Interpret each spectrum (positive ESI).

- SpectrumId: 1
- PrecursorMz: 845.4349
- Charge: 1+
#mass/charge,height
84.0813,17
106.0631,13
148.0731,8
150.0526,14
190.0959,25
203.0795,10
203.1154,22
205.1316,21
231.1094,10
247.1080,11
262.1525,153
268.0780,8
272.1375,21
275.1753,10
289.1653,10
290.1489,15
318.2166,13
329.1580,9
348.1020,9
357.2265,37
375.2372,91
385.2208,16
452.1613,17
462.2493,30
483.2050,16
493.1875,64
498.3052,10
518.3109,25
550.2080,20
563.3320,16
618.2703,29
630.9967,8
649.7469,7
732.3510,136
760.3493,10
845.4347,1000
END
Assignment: No annotation. It comes off at 9.0 min.

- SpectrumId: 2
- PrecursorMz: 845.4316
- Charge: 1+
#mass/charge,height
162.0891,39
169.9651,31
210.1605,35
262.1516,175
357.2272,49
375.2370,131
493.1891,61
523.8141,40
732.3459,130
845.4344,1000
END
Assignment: No confident match or formula. It comes off at 9.0 min.

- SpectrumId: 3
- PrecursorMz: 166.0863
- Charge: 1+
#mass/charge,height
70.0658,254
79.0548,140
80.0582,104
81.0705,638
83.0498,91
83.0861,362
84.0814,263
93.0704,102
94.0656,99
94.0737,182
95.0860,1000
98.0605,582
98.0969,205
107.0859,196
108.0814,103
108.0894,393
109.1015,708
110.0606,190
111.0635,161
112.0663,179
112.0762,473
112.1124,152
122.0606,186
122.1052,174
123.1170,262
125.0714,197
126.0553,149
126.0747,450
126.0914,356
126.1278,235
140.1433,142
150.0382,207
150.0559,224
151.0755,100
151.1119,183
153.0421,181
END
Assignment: Composition C9H12NO2+; not identified further. It comes off at 9.0 min.
Peaks: 70.0658: C4H8N+ (C5H4O2 lost); 79.0548: C6H7+ (C3H5NO2 lost); 81.0705: C6H9+ (C3H3NO2 lost); 83.0498: C5H7O+ (C4H5NO lost); 83.0861: C6H11+ (C3HNO2 lost); 84.0814: C5H10N+ (C4H2O2 lost); 93.0704: C7H9+ (C2H3NO2 lost); 94.0656: C6H8N+ (C3H4O2 lost); 95.0860: C7H11+ (C2HNO2 lost); 98.0605: C5H8NO+ (C4H4O lost); 107.0859: C8H11+ (CHNO2 lost); 108.0814: C7H10N+ (C2H2O2 lost); 110.0606: C6H8NO+ (C3H4O lost); 112.0762: C6H10NO+ (C3H2O lost); 122.0606: C7H8NO+ (C2H4O lost); 126.0553: C6H8NO2+ (C3H4 lost); 150.0559: C8H8NO2+ (CH4 lost)

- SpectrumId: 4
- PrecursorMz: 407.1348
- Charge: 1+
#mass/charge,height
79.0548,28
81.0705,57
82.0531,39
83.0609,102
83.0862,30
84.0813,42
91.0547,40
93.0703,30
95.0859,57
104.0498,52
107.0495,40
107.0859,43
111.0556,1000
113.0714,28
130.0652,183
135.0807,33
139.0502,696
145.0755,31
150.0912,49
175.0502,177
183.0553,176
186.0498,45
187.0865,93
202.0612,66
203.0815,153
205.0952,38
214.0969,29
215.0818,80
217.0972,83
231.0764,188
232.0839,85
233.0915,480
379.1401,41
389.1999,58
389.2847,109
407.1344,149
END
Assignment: C21H19N4O5+; most likely C21H18N4O5 as [M+H]+. No structure assigned. It comes off at 9.1 min.
Peaks: 81.0705: C6H9+; 83.0609: C4H7N2+; 84.0813: C5H10N+; 91.0547: C7H7+; 95.0859: C7H11+; 104.0498: C7H6N+; 107.0859: C8H11+; 111.0556: C5H7N2O+; 130.0652: C9H8N+; 139.0502: C6H7N2O2+; 150.0912: C9H12NO+; 175.0502: C9H7N2O2+; 183.0553: C11H7N2O+; 187.0865: C11H11N2O+; 202.0612: C10H8N3O2+; 203.0815: C11H11N2O2+; 215.0818: C12H11N2O2+ (C9H8N2O3 lost); 217.0972: C12H13N2O2+ (C9H6N2O3 lost); 231.0764: C12H11N2O3+ (C9H8N2O2 lost); 233.0915: C12H13N2O3+ (C9H6N2O2 lost); 379.1401: C20H19N4O4+ (CO lost); 407.1344: C21H19N4O5+ precursor

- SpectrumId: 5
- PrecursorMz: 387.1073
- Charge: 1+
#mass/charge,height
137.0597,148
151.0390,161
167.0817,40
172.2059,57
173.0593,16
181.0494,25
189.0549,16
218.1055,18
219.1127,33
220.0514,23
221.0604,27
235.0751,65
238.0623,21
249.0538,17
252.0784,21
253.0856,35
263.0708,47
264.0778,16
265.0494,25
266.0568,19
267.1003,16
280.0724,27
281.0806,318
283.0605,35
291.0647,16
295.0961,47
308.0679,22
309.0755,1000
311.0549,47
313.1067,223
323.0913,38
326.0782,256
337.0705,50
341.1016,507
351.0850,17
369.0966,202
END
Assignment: C20H19O8+; most likely C20H18O8 as [M+H]+. No structure assigned. It comes off at 9.1 min.
Peaks: 137.0597: C8H9O2+; 151.0390: C8H7O3+; 235.0751: C16H11O2+ (C4H8O6 lost); 263.0708: C17H11O3+ (C3H8O5 lost); 281.0806: C17H13O4+ (C3H6O4 lost); 295.0961: C18H15O4+ (C2H4O4 lost); 309.0755: C18H13O5+ (C2H6O3 lost); 311.0549: C17H11O6+ (C3H8O2 lost); 313.1067: C18H17O5+ (C2H2O3 lost); 326.0782: C18H14O6+•; 337.0705: C19H13O6+ (CH6O2 lost); 341.1016: C19H17O6+ (CH2O2 lost); 369.0966: C20H17O7+ (H2O lost)

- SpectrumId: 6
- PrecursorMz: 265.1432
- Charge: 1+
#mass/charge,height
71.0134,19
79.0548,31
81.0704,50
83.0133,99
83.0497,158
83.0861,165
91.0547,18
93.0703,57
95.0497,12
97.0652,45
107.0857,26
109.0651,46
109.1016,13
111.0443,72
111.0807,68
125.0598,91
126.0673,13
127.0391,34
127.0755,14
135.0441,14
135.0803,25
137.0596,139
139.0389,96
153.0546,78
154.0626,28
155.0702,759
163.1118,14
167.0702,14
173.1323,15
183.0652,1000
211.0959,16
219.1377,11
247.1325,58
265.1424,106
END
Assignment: Composition C15H21O4+; not identified further. Likely class: Pyrans. It comes off at 9.2 min.
Peaks: 81.0704: C6H9+ (C9H12O4 lost); 83.0133: C4H3O2+ (C11H18O2 lost); 83.0497: C5H7O+ (C10H14O3 lost); 83.0861: C6H11+ (C9H10O4 lost); 93.0703: C7H9+ (C8H12O4 lost); 97.0652: C6H9O+ (C9H12O3 lost); 109.0651: C7H9O+ (C8H12O3 lost); 111.0443: C6H7O2+ (C9H14O2 lost); 111.0807: C7H11O+ (C8H10O3 lost); 125.0598: C7H9O2+ (C8H12O2 lost); 137.0596: C8H9O2+ (C7H12O2 lost); 139.0389: C7H7O3+ (C8H14O lost); 153.0546: C8H9O3+ (C7H12O lost); 155.0702: C8H11O3+ (C7H10O lost); 183.0652: C9H11O4+ (C6H10 lost); 247.1325: C15H19O3+ (H2O lost); 265.1424: C15H21O4+ precursor

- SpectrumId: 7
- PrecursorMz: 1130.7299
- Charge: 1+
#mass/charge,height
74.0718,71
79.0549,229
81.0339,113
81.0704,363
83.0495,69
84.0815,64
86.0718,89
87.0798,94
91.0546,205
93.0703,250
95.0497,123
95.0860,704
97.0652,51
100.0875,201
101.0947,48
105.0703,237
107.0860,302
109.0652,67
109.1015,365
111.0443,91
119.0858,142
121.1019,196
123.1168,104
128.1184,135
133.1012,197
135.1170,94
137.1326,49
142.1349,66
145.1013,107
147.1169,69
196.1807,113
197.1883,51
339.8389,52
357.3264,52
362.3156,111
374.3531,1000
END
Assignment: C58H104N3O18+; most likely C58H103N3O18 as [M+H]+. No structure assigned. Likely class: Macrolides and analogues. It comes off at 9.2 min.
Peaks: 79.0549: C6H7+; 81.0339: C5H5O+; 81.0704: C6H9+; 83.0495: C5H7O+; 84.0815: C5H10N+; 86.0718: C3H8N3+; 87.0798: C5H11O+; 91.0546: C7H7+; 93.0703: C7H9+; 95.0497: C6H7O+; 95.0860: C7H11+; 97.0652: C6H9O+; 100.0875: C4H10N3+; 105.0703: C8H9+; 107.0860: C8H11+; 109.0652: C7H9O+; 109.1015: C8H13+; 111.0443: C6H7O2+; 119.0858: C9H11+; 121.1019: C9H13+; 123.1168: C9H15+; 128.1184: C6H14N3+; 133.1012: C10H13+; 135.1170: C10H15+; 137.1326: C10H17+; 142.1349: C7H16N3+; 145.1013: C11H13+; 147.1169: C11H15+; 196.1807: C11H22N3+; 357.3264: C24H41N2+; 374.3531: C24H44N3+

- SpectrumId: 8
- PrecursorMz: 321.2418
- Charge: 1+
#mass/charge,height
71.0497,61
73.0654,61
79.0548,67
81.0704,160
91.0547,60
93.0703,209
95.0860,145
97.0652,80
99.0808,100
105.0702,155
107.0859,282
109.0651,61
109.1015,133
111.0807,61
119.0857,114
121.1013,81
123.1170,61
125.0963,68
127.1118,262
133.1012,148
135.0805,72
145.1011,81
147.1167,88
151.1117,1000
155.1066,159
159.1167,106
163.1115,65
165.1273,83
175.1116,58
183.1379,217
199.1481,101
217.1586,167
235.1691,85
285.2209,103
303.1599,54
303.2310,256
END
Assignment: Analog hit: FA 18:3;O | [M+H]+ | delta +26.0157 | +C2H2. That gives C20H32O3 ([M+H]+). The scaffold is a hypothesis. It comes off at 9.3 min.
Peaks: 79.0548: C6H7+; 81.0704: C6H9+; 91.0547: C7H7+; 93.0703: C7H9+; 95.0860: C7H11+; 97.0652: C6H9O+; 99.0808: C6H11O+; 105.0702: C8H9+; 107.0859: C8H11+; 109.0651: C7H9O+; 109.1015: C8H13+; 111.0807: C7H11O+; 119.0857: C9H11+; 121.1013: C9H13+; 123.1170: C9H15+ (C11H18O3 lost); 125.0963: C8H13O+ (C12H20O2 lost); 133.1012: C10H13+ (C10H20O3 lost); 135.0805: C9H11O+ (C11H22O2 lost); 145.1011: C11H13+ (C9H20O3 lost); 147.1167: C11H15+ (C9H18O3 lost); 151.1117: C10H15O+ (C10H18O2 lost); 159.1167: C12H15+ (C8H18O3 lost); 165.1273: C11H17O+ (C9H16O2 lost); 175.1116: C12H15O+ (C8H18O2 lost); 285.2209: C20H29O+ (2 H2O lost)

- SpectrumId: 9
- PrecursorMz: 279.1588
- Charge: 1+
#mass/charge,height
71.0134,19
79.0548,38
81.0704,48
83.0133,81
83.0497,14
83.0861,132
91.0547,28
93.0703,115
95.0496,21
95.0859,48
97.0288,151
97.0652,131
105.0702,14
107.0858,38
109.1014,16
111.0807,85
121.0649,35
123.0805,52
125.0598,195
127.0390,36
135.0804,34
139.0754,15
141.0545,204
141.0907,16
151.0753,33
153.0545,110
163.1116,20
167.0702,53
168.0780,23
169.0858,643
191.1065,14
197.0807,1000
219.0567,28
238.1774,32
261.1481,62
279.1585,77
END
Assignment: Composition C16H23O4+; not identified further. It comes off at 9.4 min.
Peaks: 81.0704: C6H9+ (C10H14O4 lost); 83.0133: C4H3O2+ (C12H20O2 lost); 83.0861: C6H11+ (C10H12O4 lost); 93.0703: C7H9+ (C9H14O4 lost); 95.0859: C7H11+ (C9H12O4 lost); 97.0288: C5H5O2+ (C11H18O2 lost); 97.0652: C6H9O+ (C10H14O3 lost); 111.0807: C7H11O+ (C9H12O3 lost); 123.0805: C8H11O+ (C8H12O3 lost); 125.0598: C7H9O2+ (C9H14O2 lost); 141.0545: C7H9O3+ (C9H14O lost); 153.0545: C8H9O3+ (C8H14O lost); 167.0702: C9H11O3+ (C7H12O lost); 169.0858: C9H13O3+ (C7H10O lost); 197.0807: C10H13O4+ (C6H10 lost); 261.1481: C16H21O3+ (H2O lost); 279.1585: C16H23O4+ precursor

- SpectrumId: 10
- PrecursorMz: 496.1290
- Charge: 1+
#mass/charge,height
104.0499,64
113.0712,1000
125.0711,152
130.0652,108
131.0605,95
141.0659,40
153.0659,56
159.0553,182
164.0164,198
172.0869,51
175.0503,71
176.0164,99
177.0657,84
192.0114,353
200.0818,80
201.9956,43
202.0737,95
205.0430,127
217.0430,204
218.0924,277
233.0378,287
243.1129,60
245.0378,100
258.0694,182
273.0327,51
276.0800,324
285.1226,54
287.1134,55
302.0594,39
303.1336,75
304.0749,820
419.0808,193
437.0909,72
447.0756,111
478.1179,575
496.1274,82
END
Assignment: C23H22N5O6S+; most likely C23H21N5O6S as [M+H]+. No structure assigned. Likely class: Carboxylic acids and derivatives. It comes off at 9.5 min.
Peaks: 104.0499: C7H6N+; 113.0712: C5H9N2O+; 125.0711: C6H9N2O+; 130.0652: C9H8N+; 131.0605: C8H7N2+; 141.0659: C6H9N2O2+; 153.0659: C7H9N2O2+; 159.0553: C9H7N2O+; 164.0164: C8H6NOS+; 172.0869: C10H10N3+; 175.0503: C9H7N2O2+; 176.0164: C9H6NOS+; 177.0657: C9H9N2O2+; 192.0114: C9H6NO2S+; 205.0430: C10H9N2OS+; 217.0430: C11H9N2OS+; 218.0924: C11H12N3O2+; 233.0378: C11H9N2O2S+; 245.0378: C12H9N2O2S+; 258.0694: C13H12N3OS+; 273.0327: C13H9N2O3S+; 276.0800: C13H14N3O2S+; 287.1134: C14H15N4O3+; 304.0749: C14H14N3O3S+ (C9H8N2O3 lost); 419.0808: C21H15N4O4S+ (C2H7NO2 lost); 437.0909: C21H17N4O5S+ (C2H5NO lost); 447.0756: C22H15N4O5S+ (CH7NO lost); 478.1179: C23H20N5O5S+ (H2O lost); 496.1274: C23H22N5O6S+ precursor

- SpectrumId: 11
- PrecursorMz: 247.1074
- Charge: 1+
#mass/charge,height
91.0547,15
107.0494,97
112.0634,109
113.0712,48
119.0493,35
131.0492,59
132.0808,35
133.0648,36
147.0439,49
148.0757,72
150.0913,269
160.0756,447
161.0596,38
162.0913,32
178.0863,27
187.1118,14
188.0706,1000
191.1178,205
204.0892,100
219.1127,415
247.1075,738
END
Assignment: C13H15N2O3+; most likely C13H14N2O3 as [M+H]+. No structure assigned. It comes off at 9.5 min.
Peaks: 107.0494: C7H7O+ (C6H8N2O2 lost); 113.0712: C5H9N2O+ (C8H6O2 lost); 131.0492: C9H7O+ (C4H8N2O2 lost); 147.0439: C9H7O2+ (C4H8N2O lost); 148.0757: C9H10NO+ (C4H5NO2 lost); 150.0913: C9H12NO+ (C4H3NO2 lost); 160.0756: C10H10NO+ (C3H5NO2 lost); 188.0706: C11H10NO2+ (C2H5NO lost); 191.1178: C11H15N2O+ (C2O2 lost); 204.0892: C11H12N2O2+•; 219.1127: C12H15N2O2+ (CO lost); 247.1075: C13H15N2O3+ precursor

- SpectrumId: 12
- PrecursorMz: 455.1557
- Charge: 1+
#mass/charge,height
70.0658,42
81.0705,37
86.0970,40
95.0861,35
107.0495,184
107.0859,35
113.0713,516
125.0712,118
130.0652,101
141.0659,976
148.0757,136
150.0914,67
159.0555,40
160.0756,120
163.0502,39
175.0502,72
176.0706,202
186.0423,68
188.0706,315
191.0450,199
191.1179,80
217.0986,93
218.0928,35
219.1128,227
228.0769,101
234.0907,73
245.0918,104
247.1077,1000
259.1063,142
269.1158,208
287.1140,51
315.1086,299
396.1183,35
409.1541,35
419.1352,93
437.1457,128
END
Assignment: Tentative: 3,4-Dihydroxyphenyl-thaxtomin A (C22H22N4O7, [M+H]+), CN1C(=O)C(O)(Cc2ccc(O)c(O)c2)N(C)C(=O)C1Cc1c[nH]c2cccc([N+](=O)[O-])c12, or a close isomer. Belongs to Carboxylic acids and derivatives. It comes off at 9.6 min.
Peaks: 107.0495: C7H7O+; 113.0713: C5H9N2O+; 125.0712: C6H9N2O+; 148.0757: C9H10NO+; 150.0914: C9H12NO+; 160.0756: C10H10NO+; 163.0502: C8H7N2O2+; 175.0502: C9H7N2O2+; 176.0706: C10H10NO2+; 188.0706: C11H10NO2+; 191.0450: C9H7N2O3+; 191.1179: C11H15N2O+; 219.1128: C12H15N2O2+; 245.0918: C13H13N2O3+; 247.1077: C13H15N2O3+; 259.1063: C11H17NO6+•; 419.1352: C22H19N4O5+ (2 H2O lost); 437.1457: C22H21N4O6+ (H2O lost)

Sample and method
Organism or sample type: Streptomyces scabies
Instrument: Q Exactive
Study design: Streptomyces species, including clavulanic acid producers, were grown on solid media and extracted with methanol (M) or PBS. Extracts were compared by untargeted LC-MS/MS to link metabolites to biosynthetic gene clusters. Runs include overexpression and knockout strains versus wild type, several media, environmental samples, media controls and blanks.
Medium: OBA
Extract: methanol
Genotype: knockout
Dataset: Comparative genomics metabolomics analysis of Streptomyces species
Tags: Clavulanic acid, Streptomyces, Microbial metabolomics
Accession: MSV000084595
